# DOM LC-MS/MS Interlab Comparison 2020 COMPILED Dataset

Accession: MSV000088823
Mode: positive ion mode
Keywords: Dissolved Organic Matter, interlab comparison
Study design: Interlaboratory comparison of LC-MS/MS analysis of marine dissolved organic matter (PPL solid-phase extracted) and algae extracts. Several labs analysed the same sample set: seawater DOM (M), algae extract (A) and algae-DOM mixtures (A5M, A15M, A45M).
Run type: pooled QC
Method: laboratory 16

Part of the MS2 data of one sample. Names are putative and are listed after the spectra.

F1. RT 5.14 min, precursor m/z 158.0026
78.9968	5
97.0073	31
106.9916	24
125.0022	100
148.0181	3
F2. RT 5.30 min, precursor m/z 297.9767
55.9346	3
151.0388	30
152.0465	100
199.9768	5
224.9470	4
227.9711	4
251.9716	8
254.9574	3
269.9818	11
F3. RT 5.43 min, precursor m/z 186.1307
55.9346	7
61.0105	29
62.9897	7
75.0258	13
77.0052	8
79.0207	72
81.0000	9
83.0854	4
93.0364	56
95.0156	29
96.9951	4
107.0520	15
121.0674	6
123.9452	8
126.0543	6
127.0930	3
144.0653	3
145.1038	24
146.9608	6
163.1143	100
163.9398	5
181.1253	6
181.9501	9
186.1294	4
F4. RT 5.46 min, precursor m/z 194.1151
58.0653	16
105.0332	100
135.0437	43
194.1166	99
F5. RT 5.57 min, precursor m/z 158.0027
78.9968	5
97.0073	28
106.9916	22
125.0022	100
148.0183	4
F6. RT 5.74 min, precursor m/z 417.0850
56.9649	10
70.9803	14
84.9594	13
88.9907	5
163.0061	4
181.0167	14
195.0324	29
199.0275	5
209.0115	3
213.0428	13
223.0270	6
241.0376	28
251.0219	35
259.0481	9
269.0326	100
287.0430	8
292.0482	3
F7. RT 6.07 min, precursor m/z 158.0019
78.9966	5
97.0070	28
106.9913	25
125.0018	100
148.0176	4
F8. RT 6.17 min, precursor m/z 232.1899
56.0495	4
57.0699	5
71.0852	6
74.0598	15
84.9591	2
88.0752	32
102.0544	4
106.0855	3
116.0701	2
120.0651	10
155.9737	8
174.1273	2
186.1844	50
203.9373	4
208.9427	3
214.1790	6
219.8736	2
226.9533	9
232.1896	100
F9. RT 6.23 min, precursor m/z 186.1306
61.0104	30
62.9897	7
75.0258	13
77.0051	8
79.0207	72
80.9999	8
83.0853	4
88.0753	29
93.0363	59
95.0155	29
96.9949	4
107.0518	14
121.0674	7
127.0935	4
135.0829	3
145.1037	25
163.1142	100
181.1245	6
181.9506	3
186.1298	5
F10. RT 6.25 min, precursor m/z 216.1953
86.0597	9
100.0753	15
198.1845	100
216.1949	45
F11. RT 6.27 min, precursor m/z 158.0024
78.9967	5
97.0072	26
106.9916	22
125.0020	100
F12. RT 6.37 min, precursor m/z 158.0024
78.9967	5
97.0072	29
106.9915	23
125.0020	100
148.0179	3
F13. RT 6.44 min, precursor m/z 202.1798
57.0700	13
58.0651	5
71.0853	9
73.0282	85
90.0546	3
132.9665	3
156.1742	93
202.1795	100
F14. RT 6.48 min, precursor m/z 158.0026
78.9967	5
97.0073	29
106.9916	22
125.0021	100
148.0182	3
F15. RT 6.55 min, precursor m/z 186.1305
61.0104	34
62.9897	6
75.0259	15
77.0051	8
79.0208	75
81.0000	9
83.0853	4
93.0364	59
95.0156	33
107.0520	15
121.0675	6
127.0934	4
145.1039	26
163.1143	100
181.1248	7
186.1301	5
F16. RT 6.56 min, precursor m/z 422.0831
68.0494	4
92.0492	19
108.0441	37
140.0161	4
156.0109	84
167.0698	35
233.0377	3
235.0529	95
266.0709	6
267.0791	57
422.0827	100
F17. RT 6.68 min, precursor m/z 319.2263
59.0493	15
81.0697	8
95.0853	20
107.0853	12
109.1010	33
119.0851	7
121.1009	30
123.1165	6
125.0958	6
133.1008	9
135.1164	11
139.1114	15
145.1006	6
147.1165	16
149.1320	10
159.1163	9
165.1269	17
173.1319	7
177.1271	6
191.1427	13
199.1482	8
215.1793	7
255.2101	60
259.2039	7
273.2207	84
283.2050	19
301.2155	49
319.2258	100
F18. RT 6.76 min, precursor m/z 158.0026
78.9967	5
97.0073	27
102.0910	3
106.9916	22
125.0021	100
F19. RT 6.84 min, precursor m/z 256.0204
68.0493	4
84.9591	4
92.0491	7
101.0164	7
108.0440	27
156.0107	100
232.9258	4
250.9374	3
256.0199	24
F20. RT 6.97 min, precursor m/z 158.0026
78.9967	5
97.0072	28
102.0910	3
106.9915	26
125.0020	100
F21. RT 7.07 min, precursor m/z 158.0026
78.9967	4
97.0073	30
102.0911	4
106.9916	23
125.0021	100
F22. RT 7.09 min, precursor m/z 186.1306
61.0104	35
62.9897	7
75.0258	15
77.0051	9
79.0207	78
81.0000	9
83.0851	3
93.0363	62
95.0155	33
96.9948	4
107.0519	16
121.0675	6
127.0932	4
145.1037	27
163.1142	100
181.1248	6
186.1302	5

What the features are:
F1 (158.0026): No confident match or formula.
F2 (297.9767): No confident match or formula.
F3 (186.1307): Unknown.
F4 (194.1151): Unknown.
F5 (158.0027): Unassigned.
F6 (417.0850): Unknown.
F7 (158.0019): Unassigned.
F8 (232.1899): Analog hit: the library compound | CCCCCCCCNC(CO)C(=O)O | [M+H]+ | delta +14.0157 | +CH2. (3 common, 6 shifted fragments) Ion C12H26NO3+, neutral C12H25NO3. The formula is firmer than the structure.
Fragment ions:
232.1896: C12H26NO3+ precursor
214.1790: C12H24NO2+
186.1844: C11H24NO+
120.0651: C4H10NO3+
116.0701: C5H10NO2+
102.0544: C4H8NO2+
88.0752: C4H10NO+
74.0598: C3H8NO+
71.0852: C5H11+
57.0699: C4H9+
56.0495: C3H6N+
F9 (186.1306): Not annotated.
F10 (216.1953): Likely formula C12H25NO2 ([M+H]+, ion C12H26NO2+).
Fragment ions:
216.1949: C12H26NO2+ precursor
198.1845: C12H24NO+
100.0753: C5H10NO+
86.0597: C4H8NO+
F11 (158.0024): No annotation.
F12 (158.0024): Unassigned.
F13 (202.1798): Likely formula C11H23NO2 ([M+H]+, ion C11H24NO2+). Likely class: Carboxylic acids and derivatives.
Fragment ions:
202.1795: C11H24NO2+ precursor
156.1742: C10H22N+
73.0282: C3H5O2+
71.0853: C5H11+
58.0651: C3H8N+
57.0700: C4H9+
Chance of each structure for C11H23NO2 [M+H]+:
2-(octylamino)ethyl formate, CCCCCCCCNCCOC=O (0.23)
other (0.77)
F14 (158.0026): No annotation.
F15 (186.1305): No annotation.
F16 (422.0831): Likely formula C18H19N3O5S2 ([M+H]+, ion C18H20N3O5S2+). Likely class: Benzene and substituted derivatives.
Fragment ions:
422.0827: C18H20N3O5S2+ precursor
267.0791: C12H15N2O3S+
235.0529: C11H11N2O2S+
167.0698: C9H11O3+
156.0109: C6H6NO2S+
140.0161: C6H6NOS+
108.0441: C6H6NO+
92.0492: C6H6N+
68.0494: C4H6N+
F17 (319.2263): Composition C20H31O3+; not identified further. Likely class: Prenol lipids.
Fragment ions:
319.2258: C20H31O3+ precursor
301.2155: C20H29O2+
283.2050: C20H27O+
273.2207: C19H29O+
255.2101: C19H27+
215.1793: C16H23+
199.1482: C15H19+
191.1427: C13H19O+
177.1271: C12H17O+
173.1319: C13H17+
165.1269: C11H17O+
159.1163: C12H15+
149.1320: C11H17+
147.1165: C11H15+
145.1006: C11H13+
139.1114: C9H15O+
135.1164: C10H15+
133.1008: C10H13+
125.0958: C8H13O+
123.1165: C9H15+
121.1009: C9H13+
119.0851: C9H11+
109.1010: C8H13+
107.0853: C8H11+
95.0853: C7H11+
81.0697: C6H9+
59.0493: C3H7O+
F18 (158.0026): Unknown.
F19 (256.0204): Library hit: Sulfathiazole; C9H9N3O2S2; [M+H]+; Nc1ccc(S(=O)(=O)Nc2nccs2)cc1. Compound class: Benzene and substituted derivatives.
Fragment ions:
256.0199: C9H10N3O2S2+ precursor
156.0107: C6H6NO2S+ from *S(=O)(=O)c1ccc(N)cc1
108.0440: C6H6NO+
101.0164: C3H5N2S+
92.0491: C6H6N+ from *c1ccc(N)cc1
F20 (158.0026): No annotation.
F21 (158.0026): No annotation.
F22 (186.1306): Unassigned.
